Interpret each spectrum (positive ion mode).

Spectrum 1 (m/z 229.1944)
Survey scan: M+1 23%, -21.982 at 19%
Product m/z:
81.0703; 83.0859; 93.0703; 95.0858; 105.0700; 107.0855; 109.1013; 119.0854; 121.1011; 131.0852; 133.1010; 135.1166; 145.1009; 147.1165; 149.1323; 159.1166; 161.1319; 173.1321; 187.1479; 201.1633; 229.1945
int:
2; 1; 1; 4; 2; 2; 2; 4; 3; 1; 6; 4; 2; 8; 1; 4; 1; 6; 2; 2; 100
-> Ion formula C17H25+; adduct and structure open. RT 17.8 min. CE 25.
Peak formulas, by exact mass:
81.0703 = C6H9+
83.0859 = C6H11+
93.0703 = C7H9+
95.0858 = C7H11+
105.0700 = C8H9+
107.0855 = C8H11+
109.1013 = C8H13+
119.0854 = C9H11+
121.1011 = C9H13+
131.0852 = C10H11+
133.1010 = C10H13+
135.1166 = C10H15+
145.1009 = C11H13+
147.1165 = C11H15+
149.1323 = C11H17+
159.1166 = C12H15+
161.1319 = C12H17+
173.1321 = C13H17+
187.1479 = C14H19+
201.1633 = C15H21+
229.1945 = C17H25+ precursor

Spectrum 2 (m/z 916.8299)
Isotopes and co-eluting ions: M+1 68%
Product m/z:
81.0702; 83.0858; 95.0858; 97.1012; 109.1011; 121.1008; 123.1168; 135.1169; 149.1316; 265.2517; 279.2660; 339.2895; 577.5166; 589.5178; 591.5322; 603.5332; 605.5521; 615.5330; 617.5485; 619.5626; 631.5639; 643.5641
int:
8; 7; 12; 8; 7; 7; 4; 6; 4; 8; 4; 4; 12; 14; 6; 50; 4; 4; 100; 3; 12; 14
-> Lipid: TG 55:3 (C58H106O6, [M+NH4]+). RT 17.8 min. CE 25.
Peak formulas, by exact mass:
81.0702 = C6H9+
83.0858 = C6H11+
95.0858 = C7H11+
97.1012 = C7H13+
109.1011 = C8H13+
121.1008 = C9H13+
123.1168 = C9H15+
135.1169 = C10H15+
149.1316 = C11H17+
265.2517 = C18H33O+
589.5178 = C38H69O4+
603.5332 = C39H71O4+
605.5521 = C39H73O4+
615.5330 = C40H71O4+

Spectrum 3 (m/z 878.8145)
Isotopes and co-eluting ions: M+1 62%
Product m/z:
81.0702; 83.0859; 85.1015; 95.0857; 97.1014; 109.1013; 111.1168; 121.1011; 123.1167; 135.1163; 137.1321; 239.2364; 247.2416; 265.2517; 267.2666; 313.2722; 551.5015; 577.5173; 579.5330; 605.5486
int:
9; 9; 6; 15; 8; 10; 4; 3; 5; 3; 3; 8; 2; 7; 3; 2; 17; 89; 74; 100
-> Level 3: TG 52:1 | C55H104O6 | [M+NH4]+. RT 17.8 min. CE 25.
Peak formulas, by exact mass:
81.0702 = C6H9+
83.0859 = C6H11+
85.1015 = C6H13+
95.0857 = C7H11+
97.1014 = C7H13+
109.1013 = C8H13+
111.1168 = C8H15+
123.1167 = C9H15+
239.2364 = C16H31O+
265.2517 = C18H33O+
605.5486 = C39H73O4+

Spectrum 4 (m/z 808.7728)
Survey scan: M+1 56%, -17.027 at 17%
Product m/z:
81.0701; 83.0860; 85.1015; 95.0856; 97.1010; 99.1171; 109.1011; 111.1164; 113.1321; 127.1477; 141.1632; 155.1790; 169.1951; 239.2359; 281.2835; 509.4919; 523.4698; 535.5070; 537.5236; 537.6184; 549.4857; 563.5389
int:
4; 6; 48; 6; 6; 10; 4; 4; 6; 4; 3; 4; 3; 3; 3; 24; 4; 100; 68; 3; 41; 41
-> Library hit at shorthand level: TG O-48:1 | C51H98O5 | [M+NH4]+. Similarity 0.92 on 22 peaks. RT 17.8 min. CE 25.
Peak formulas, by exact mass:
81.0701 = C6H9+
83.0860 = C6H11+
85.1015 = C6H13+
95.0856 = C7H11+
97.1010 = C7H13+
99.1171 = C7H15+
109.1011 = C8H13+
111.1164 = C8H15+
113.1321 = C8H17+
127.1477 = C9H19+
141.1632 = C10H21+
155.1790 = C11H23+
169.1951 = C12H25+
281.2835 = C19H37O+
509.4919 = C33H65O3+
535.5070 = C35H67O3+
537.5236 = C35H69O3+
563.5389 = C37H71O3+

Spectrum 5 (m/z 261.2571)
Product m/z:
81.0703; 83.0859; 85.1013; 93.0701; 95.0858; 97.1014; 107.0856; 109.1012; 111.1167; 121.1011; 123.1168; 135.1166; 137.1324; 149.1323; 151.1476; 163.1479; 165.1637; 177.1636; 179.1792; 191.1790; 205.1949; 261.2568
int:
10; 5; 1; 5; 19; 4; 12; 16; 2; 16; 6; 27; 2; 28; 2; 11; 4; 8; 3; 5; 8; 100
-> Ion formula C19H33+; adduct and structure open. Class: Unsaturated hydrocarbons. RT 17.8 min. CE 25.
Peak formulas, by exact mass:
81.0703 = C6H9+
83.0859 = C6H11+
85.1013 = C6H13+
93.0701 = C7H9+
95.0858 = C7H11+
97.1014 = C7H13+
107.0856 = C8H11+
109.1012 = C8H13+
111.1167 = C8H15+
121.1011 = C9H13+
123.1168 = C9H15+
135.1166 = C10H15+
137.1324 = C10H17+
149.1323 = C11H17+
151.1476 = C11H19+
163.1479 = C12H19+
165.1637 = C12H21+
177.1636 = C13H21+
179.1792 = C13H23+
191.1790 = C14H23+
205.1949 = C15H25+
261.2568 = C19H33+ precursor

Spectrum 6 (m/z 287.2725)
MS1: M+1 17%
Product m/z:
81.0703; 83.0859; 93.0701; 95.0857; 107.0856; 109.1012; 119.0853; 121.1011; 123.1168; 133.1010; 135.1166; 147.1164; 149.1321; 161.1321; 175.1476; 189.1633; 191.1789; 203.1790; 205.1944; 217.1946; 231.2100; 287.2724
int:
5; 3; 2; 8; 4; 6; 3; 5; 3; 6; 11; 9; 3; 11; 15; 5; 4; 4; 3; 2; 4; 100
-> Ion formula C21H35+; adduct and structure open. RT 17.8 min. CE 25.
Peak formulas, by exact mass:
81.0703 = C6H9+
83.0859 = C6H11+
93.0701 = C7H9+
95.0857 = C7H11+
107.0856 = C8H11+
109.1012 = C8H13+
119.0853 = C9H11+
121.1011 = C9H13+
123.1168 = C9H15+
133.1010 = C10H13+
135.1166 = C10H15+
147.1164 = C11H15+
149.1321 = C11H17+
161.1321 = C12H17+
175.1476 = C13H19+
189.1633 = C14H21+
191.1789 = C14H23+
203.1790 = C15H23+
205.1944 = C15H25+
217.1946 = C16H25+
231.2100 = C17H27+
287.2724 = C21H35+ precursor

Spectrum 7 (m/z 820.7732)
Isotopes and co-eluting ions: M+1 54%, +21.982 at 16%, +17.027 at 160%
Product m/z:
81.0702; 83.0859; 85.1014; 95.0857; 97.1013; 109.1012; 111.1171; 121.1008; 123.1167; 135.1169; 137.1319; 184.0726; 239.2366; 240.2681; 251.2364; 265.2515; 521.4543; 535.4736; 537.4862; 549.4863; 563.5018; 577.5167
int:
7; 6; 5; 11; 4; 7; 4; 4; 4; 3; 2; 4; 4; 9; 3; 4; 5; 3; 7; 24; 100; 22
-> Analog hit: TG O-48:2 | [M+NH4]+ | delta +14.0157 | +CH2. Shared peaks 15, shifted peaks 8. Ion C52H102NO5+, neutral C52H98O5. Probably one more CH2 (methylated form or homolog); the site is not known. The scaffold is a hypothesis. RT 17.8 min. CE 25.
Peak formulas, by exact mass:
81.0702 = C6H9+
83.0859 = C6H11+
85.1014 = C6H13+
95.0857 = C7H11+
97.1013 = C7H13+
109.1012 = C8H13+
111.1171 = C8H15+
121.1008 = C9H13+
123.1167 = C9H15+
135.1169 = C10H15+
137.1319 = C10H17+
239.2366 = C16H31O+
251.2364 = C17H31O+
549.4863 = C35H65O4+
563.5018 = C36H67O4+

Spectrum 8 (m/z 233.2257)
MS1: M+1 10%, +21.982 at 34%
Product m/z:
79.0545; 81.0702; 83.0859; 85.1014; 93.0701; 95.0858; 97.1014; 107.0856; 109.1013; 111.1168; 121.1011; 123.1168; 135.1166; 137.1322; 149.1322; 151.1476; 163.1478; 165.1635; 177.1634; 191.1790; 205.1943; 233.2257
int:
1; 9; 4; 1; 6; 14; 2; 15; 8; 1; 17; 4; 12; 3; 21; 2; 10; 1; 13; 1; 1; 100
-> Ion formula C17H29+; adduct and structure open. RT 17.8 min. CE 25.
Peak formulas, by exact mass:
79.0545 = C6H7+
81.0702 = C6H9+
83.0859 = C6H11+
85.1014 = C6H13+
93.0701 = C7H9+
95.0858 = C7H11+
97.1014 = C7H13+
107.0856 = C8H11+
109.1013 = C8H13+
121.1011 = C9H13+
123.1168 = C9H15+
135.1166 = C10H15+
137.1322 = C10H17+
149.1322 = C11H17+
151.1476 = C11H19+
163.1478 = C12H19+
177.1634 = C13H21+
191.1790 = C14H23+
233.2257 = C17H29+ precursor

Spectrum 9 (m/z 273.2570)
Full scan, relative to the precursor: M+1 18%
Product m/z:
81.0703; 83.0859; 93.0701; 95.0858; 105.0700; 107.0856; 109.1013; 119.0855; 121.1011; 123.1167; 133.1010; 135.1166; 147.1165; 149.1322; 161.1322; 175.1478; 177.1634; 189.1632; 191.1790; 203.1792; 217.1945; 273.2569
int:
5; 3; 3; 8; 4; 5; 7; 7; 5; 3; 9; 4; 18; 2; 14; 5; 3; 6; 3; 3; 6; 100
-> Ion formula C20H33+; adduct and structure open. RT 17.8 min. CE 25.
Peak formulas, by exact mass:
81.0703 = C6H9+
83.0859 = C6H11+
93.0701 = C7H9+
95.0858 = C7H11+
105.0700 = C8H9+
107.0856 = C8H11+
109.1013 = C8H13+
119.0855 = C9H11+
121.1011 = C9H13+
123.1167 = C9H15+
133.1010 = C10H13+
135.1166 = C10H15+
147.1165 = C11H15+
149.1322 = C11H17+
161.1322 = C12H17+
175.1478 = C13H19+
177.1634 = C13H21+
189.1632 = C14H21+
191.1790 = C14H23+
203.1792 = C15H23+
217.1945 = C16H25+
273.2569 = C20H33+ precursor

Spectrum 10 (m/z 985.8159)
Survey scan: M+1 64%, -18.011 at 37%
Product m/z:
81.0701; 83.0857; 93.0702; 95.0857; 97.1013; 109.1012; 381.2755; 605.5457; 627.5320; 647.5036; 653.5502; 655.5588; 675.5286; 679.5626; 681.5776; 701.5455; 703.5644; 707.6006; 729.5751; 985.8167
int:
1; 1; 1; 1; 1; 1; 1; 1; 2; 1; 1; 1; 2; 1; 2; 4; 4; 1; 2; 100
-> Likely formula C63H110O6 ([M+Na]+, ion C63H110NaO6+). Class: Glycerolipids. RT 17.8 min. CE 25.
Peak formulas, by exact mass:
81.0701 = C6H9+
83.0857 = C6H11+
93.0702 = C7H9+
95.0857 = C7H11+
97.1013 = C7H13+
109.1012 = C8H13+
381.2755 = C24H38NaO2+
627.5320 = C39H72NaO4+
647.5036 = C43H67O4+
679.5626 = C43H76NaO4+
681.5776 = C43H78NaO4+
985.8167 = C63H110NaO6+ precursor

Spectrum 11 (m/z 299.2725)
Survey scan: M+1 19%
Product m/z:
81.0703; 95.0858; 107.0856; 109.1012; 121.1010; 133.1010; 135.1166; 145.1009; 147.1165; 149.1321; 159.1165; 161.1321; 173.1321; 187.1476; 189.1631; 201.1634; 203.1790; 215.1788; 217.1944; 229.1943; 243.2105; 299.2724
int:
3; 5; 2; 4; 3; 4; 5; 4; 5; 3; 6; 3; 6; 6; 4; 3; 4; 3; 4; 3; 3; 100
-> Ion formula C22H35+; adduct and structure open. RT 17.8 min. CE 25.
Peak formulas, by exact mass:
81.0703 = C6H9+
95.0858 = C7H11+
107.0856 = C8H11+
109.1012 = C8H13+
121.1010 = C9H13+
133.1010 = C10H13+
135.1166 = C10H15+
145.1009 = C11H13+
147.1165 = C11H15+
149.1321 = C11H17+
159.1165 = C12H15+
161.1321 = C12H17+
173.1321 = C13H17+
187.1476 = C14H19+
189.1631 = C14H21+
201.1634 = C15H21+
203.1790 = C15H23+
215.1788 = C16H23+
217.1944 = C16H25+
229.1943 = C17H25+
243.2105 = C18H27+
299.2724 = C22H35+ precursor

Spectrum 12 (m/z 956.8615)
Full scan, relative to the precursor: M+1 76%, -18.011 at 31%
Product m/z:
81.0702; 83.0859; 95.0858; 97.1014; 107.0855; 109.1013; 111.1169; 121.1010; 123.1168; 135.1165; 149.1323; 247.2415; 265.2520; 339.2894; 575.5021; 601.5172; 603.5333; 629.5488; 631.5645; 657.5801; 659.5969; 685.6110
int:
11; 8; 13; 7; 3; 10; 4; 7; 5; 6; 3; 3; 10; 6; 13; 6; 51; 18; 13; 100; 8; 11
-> [M+NH4]+ of TG 58:4, C61H110O6 (rule-based lipid annotation). RT 17.8 min. CE 25.
Peak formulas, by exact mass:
81.0702 = C6H9+
83.0859 = C6H11+
95.0858 = C7H11+
97.1014 = C7H13+
109.1013 = C8H13+
121.1010 = C9H13+
123.1168 = C9H15+
135.1165 = C10H15+
265.2520 = C18H33O+
339.2894 = C21H39O3+
575.5021 = C37H67O4+
603.5333 = C39H71O4+
629.5488 = C41H73O4+
631.5645 = C41H75O4+
657.5801 = C43H77O4+
659.5969 = C43H79O4+
685.6110 = C45H81O4+

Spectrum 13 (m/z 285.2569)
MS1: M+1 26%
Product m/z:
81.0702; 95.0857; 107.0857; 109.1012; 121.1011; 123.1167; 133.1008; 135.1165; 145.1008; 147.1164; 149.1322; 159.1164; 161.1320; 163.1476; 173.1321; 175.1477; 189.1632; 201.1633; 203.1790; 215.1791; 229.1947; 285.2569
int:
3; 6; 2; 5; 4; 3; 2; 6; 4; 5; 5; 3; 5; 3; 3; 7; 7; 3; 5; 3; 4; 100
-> Ion formula C21H33+; adduct and structure open. RT 17.8 min. CE 25.
Peak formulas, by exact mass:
81.0702 = C6H9+
95.0857 = C7H11+
107.0857 = C8H11+
109.1012 = C8H13+
121.1011 = C9H13+
123.1167 = C9H15+
133.1008 = C10H13+
135.1165 = C10H15+
145.1008 = C11H13+
147.1164 = C11H15+
149.1322 = C11H17+
159.1164 = C12H15+
161.1320 = C12H17+
163.1476 = C12H19+
173.1321 = C13H17+
175.1477 = C13H19+
189.1632 = C14H21+
201.1633 = C15H21+
203.1790 = C15H23+
215.1791 = C16H23+
229.1947 = C17H25+
285.2569 = C21H33+ precursor
Chance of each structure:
pregnanediol, CC(O)C1CCC2C3CCC4CC(O)CCC4(C)C3CCC12C as [M+H-2H2O]+: 0.30
C=C1CCC(=CC=C2CCCC3(C)C(C)CCC23)CC1C as [M+H]+: 0.06
bolasterone m, CC1CC2CC(O)CCC2(C)C2CCC3(C)C(CCC3(C)O)C12 as [M+H-2H2O]+: 0.03
something else: 0.61

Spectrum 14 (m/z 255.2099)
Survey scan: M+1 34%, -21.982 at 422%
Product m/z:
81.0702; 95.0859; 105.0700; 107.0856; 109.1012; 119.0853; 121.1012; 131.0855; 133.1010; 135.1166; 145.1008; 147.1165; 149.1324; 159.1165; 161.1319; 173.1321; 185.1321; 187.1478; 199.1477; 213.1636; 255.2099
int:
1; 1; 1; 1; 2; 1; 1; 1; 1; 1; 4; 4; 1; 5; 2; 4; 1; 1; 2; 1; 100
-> Ion formula C19H27+; adduct and structure open. Class: Steroids and steroid derivatives. RT 17.9 min. CE 25.
Peak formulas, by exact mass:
81.0702 = C6H9+
95.0859 = C7H11+
105.0700 = C8H9+
107.0856 = C8H11+
109.1012 = C8H13+
119.0853 = C9H11+
121.1012 = C9H13+
131.0855 = C10H11+
133.1010 = C10H13+
135.1166 = C10H15+
145.1008 = C11H13+
147.1165 = C11H15+
149.1324 = C11H17+
159.1165 = C12H15+
161.1319 = C12H17+
173.1321 = C13H17+
185.1321 = C14H17+
187.1478 = C14H19+
199.1477 = C15H19+
213.1636 = C16H21+
255.2099 = C19H27+ precursor

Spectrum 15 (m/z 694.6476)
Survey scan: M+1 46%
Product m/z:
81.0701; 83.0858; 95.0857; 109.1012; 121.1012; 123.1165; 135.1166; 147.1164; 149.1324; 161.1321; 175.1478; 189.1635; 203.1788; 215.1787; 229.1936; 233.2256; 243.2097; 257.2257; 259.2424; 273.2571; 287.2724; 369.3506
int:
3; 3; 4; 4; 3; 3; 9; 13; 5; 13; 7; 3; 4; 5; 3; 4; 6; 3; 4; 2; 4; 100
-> cholesteryl ester; CE 20:2; C47H80O2; [M+NH4]+. RT 17.8 min. CE 25.
Peak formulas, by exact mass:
95.0857 = C7H11+
109.1012 = C8H13+
135.1166 = C10H15+
147.1164 = C11H15+
149.1324 = C11H17+
161.1321 = C12H17+
175.1478 = C13H19+
215.1787 = C16H23+
233.2256 = C17H29+
369.3506 = C27H45+

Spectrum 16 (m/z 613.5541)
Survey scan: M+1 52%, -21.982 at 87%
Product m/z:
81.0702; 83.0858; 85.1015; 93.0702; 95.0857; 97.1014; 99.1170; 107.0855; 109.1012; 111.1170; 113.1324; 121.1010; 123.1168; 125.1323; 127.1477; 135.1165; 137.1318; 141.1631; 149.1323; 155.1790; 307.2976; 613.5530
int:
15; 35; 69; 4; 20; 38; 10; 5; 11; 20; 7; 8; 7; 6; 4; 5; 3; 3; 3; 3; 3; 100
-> Ion formula C41H73O3+; adduct and structure open. This ion alone may not settle the call. RT 17.8 min. CE 25.
Peak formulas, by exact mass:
81.0702 = C6H9+
83.0858 = C6H11+
85.1015 = C6H13+
93.0702 = C7H9+
95.0857 = C7H11+
97.1014 = C7H13+
99.1170 = C7H15+
107.0855 = C8H11+
109.1012 = C8H13+
111.1170 = C8H15+
113.1324 = C8H17+
121.1010 = C9H13+
123.1168 = C9H15+
125.1323 = C9H17+
127.1477 = C9H19+
135.1165 = C10H15+
137.1318 = C10H17+
141.1631 = C10H21+
149.1323 = C11H17+
155.1790 = C11H23+
613.5530 = C41H73O3+ precursor

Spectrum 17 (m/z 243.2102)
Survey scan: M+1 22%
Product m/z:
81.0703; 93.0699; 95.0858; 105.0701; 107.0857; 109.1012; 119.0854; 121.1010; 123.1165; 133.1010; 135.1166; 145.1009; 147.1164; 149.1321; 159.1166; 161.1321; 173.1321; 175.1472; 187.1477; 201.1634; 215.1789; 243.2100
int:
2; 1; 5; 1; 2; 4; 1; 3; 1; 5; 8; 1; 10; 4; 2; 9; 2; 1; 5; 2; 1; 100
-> Ion formula C18H27+; adduct and structure open. RT 17.8 min. CE 25.
Peak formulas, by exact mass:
81.0703 = C6H9+
93.0699 = C7H9+
95.0858 = C7H11+
105.0701 = C8H9+
107.0857 = C8H11+
109.1012 = C8H13+
119.0854 = C9H11+
121.1010 = C9H13+
123.1165 = C9H15+
133.1010 = C10H13+
135.1166 = C10H15+
145.1009 = C11H13+
147.1164 = C11H15+
149.1321 = C11H17+
159.1166 = C12H15+
161.1321 = C12H17+
173.1321 = C13H17+
175.1472 = C13H19+
187.1477 = C14H19+
201.1634 = C15H21+
215.1789 = C16H23+
243.2100 = C18H27+ precursor

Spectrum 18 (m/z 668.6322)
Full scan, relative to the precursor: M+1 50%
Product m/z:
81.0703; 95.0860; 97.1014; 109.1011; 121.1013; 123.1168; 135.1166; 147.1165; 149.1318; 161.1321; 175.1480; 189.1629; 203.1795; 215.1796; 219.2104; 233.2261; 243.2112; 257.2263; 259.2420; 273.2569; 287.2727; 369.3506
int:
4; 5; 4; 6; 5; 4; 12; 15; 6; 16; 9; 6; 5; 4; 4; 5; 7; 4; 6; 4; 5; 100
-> Level 3: CE 18:1 | C45H78O2 | [M+NH4]+. RT 17.8 min. CE 25.
Peak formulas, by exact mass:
95.0860 = C7H11+
97.1014 = C7H13+
109.1011 = C8H13+
121.1013 = C9H13+
135.1166 = C10H15+
147.1165 = C11H15+
149.1318 = C11H17+
161.1321 = C12H17+
175.1480 = C13H19+
189.1629 = C14H21+
203.1795 = C15H23+
215.1796 = C16H23+
233.2261 = C17H29+
243.2112 = C18H27+
259.2420 = C19H31+
287.2727 = C21H35+
369.3506 = C27H45+

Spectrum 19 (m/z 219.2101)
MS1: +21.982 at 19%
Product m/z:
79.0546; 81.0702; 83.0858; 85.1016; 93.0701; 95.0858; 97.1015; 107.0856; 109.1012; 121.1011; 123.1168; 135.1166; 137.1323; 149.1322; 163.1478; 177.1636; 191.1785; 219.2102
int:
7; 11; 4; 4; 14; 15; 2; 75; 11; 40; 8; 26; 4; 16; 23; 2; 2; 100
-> Ion formula C16H27+; adduct and structure open. RT 17.8 min. CE 25.
Peak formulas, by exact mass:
79.0546 = C6H7+
81.0702 = C6H9+
83.0858 = C6H11+
85.1016 = C6H13+
93.0701 = C7H9+
95.0858 = C7H11+
107.0856 = C8H11+
109.1012 = C8H13+
121.1011 = C9H13+
123.1168 = C9H15+
135.1166 = C10H15+
137.1323 = C10H17+
149.1322 = C11H17+
163.1478 = C12H19+
219.2102 = C16H27+ precursor

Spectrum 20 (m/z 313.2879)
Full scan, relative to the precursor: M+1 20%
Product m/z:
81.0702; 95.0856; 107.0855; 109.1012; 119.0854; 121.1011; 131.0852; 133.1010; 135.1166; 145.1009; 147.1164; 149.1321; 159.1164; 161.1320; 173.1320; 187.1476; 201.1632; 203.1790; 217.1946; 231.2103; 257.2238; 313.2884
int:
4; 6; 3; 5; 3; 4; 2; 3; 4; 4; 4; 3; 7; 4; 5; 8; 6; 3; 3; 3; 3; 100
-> Ion formula C23H37+; adduct and structure open. RT 17.8 min. CE 25.
Peak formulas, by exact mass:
81.0702 = C6H9+
95.0856 = C7H11+
107.0855 = C8H11+
109.1012 = C8H13+
119.0854 = C9H11+
121.1011 = C9H13+
131.0852 = C10H11+
133.1010 = C10H13+
135.1166 = C10H15+
145.1009 = C11H13+
147.1164 = C11H15+
149.1321 = C11H17+
159.1164 = C12H15+
161.1320 = C12H17+
173.1320 = C13H17+
187.1476 = C14H19+
201.1632 = C15H21+
203.1790 = C15H23+
217.1946 = C16H25+
231.2103 = C17H27+
313.2884 = C23H37+ precursor

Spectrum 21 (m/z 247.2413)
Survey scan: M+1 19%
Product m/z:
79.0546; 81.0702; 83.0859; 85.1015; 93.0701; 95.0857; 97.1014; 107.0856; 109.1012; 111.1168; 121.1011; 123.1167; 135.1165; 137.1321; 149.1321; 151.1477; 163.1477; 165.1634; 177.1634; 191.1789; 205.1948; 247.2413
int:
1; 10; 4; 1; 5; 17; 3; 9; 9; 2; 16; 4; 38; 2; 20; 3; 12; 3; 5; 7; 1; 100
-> Ion formula C18H31+; adduct and structure open. RT 17.8 min. CE 25.
Peak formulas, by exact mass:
81.0702 = C6H9+
83.0859 = C6H11+
93.0701 = C7H9+
95.0857 = C7H11+
97.1014 = C7H13+
107.0856 = C8H11+
109.1012 = C8H13+
111.1168 = C8H15+
121.1011 = C9H13+
123.1167 = C9H15+
135.1165 = C10H15+
137.1321 = C10H17+
149.1321 = C11H17+
151.1477 = C11H19+
163.1477 = C12H19+
165.1634 = C12H21+
177.1634 = C13H21+
191.1789 = C14H23+
247.2413 = C18H31+ precursor

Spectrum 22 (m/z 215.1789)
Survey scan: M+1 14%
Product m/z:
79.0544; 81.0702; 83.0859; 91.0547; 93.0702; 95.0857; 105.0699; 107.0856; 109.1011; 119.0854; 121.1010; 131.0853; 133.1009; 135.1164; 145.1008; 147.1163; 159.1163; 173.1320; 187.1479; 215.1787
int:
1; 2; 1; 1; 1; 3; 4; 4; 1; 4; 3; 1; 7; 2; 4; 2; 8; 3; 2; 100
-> Ion formula C16H23+; adduct and structure open. RT 17.8 min. CE 25.
Peak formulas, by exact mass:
79.0544 = C6H7+
81.0702 = C6H9+
83.0859 = C6H11+
91.0547 = C7H7+
93.0702 = C7H9+
95.0857 = C7H11+
105.0699 = C8H9+
107.0856 = C8H11+
109.1011 = C8H13+
119.0854 = C9H11+
121.1010 = C9H13+
131.0853 = C10H11+
133.1009 = C10H13+
135.1164 = C10H15+
145.1008 = C11H13+
147.1163 = C11H15+
159.1163 = C12H15+
173.1320 = C13H17+
187.1479 = C14H19+
215.1787 = C16H23+ precursor

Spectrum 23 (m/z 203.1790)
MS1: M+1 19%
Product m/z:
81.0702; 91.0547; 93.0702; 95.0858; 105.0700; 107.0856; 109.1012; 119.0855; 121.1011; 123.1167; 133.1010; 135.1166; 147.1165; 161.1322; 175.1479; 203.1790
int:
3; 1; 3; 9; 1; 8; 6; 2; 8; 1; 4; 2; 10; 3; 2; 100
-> Ion formula C15H23+; adduct and structure open. RT 17.8 min. CE 25.
Peak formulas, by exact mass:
81.0702 = C6H9+
91.0547 = C7H7+
93.0702 = C7H9+
95.0858 = C7H11+
105.0700 = C8H9+
107.0856 = C8H11+
109.1012 = C8H13+
119.0855 = C9H11+
121.1011 = C9H13+
123.1167 = C9H15+
133.1010 = C10H13+
135.1166 = C10H15+
147.1165 = C11H15+
161.1322 = C12H17+
175.1479 = C13H19+
203.1790 = C15H23+ precursor

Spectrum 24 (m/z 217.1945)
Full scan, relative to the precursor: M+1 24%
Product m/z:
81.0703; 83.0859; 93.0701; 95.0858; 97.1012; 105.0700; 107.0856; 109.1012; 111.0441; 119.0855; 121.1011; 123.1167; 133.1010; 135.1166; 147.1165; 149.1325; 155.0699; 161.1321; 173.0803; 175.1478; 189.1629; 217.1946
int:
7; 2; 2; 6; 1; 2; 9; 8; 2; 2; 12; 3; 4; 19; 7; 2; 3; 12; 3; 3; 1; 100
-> Ion formula C16H25+; adduct and structure open. RT 17.8 min. CE 25.
Peak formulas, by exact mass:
81.0703 = C6H9+
83.0859 = C6H11+
93.0701 = C7H9+
95.0858 = C7H11+
97.1012 = C7H13+
105.0700 = C8H9+
107.0856 = C8H11+
109.1012 = C8H13+
119.0855 = C9H11+
121.1011 = C9H13+
123.1167 = C9H15+
133.1010 = C10H13+
135.1166 = C10H15+
147.1165 = C11H15+
149.1325 = C11H17+
161.1321 = C12H17+
175.1478 = C13H19+
189.1629 = C14H21+
217.1946 = C16H25+ precursor

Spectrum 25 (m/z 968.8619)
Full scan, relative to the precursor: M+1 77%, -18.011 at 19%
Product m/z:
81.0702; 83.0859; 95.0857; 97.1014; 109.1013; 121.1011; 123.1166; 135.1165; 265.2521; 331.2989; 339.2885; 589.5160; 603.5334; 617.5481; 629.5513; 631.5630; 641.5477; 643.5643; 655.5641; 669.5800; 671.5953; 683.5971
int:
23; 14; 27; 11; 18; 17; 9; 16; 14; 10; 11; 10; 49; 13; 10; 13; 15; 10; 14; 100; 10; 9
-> triacylglycerol; TG 59:5; C62H110O6; [M+NH4]+. RT 17.8 min. CE 25.
Peak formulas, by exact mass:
81.0702 = C6H9+
83.0859 = C6H11+
95.0857 = C7H11+
97.1014 = C7H13+
109.1013 = C8H13+
121.1011 = C9H13+
123.1166 = C9H15+
135.1165 = C10H15+
265.2521 = C18H33O+
331.2989 = C23H39O+
339.2885 = C21H39O3+
603.5334 = C39H71O4+
629.5513 = C41H73O4+
643.5643 = C42H75O4+
655.5641 = C43H75O4+
669.5800 = C44H77O4+
683.5971 = C45H79O4+

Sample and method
Organism or sample type: Homo sapiens
MS platform: ABI Sciex 6600 TripleTOF
Study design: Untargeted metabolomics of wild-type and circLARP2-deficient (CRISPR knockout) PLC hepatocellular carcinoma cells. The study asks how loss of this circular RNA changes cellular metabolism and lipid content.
Genotype: wild type
Material: Cultured cells
Strain: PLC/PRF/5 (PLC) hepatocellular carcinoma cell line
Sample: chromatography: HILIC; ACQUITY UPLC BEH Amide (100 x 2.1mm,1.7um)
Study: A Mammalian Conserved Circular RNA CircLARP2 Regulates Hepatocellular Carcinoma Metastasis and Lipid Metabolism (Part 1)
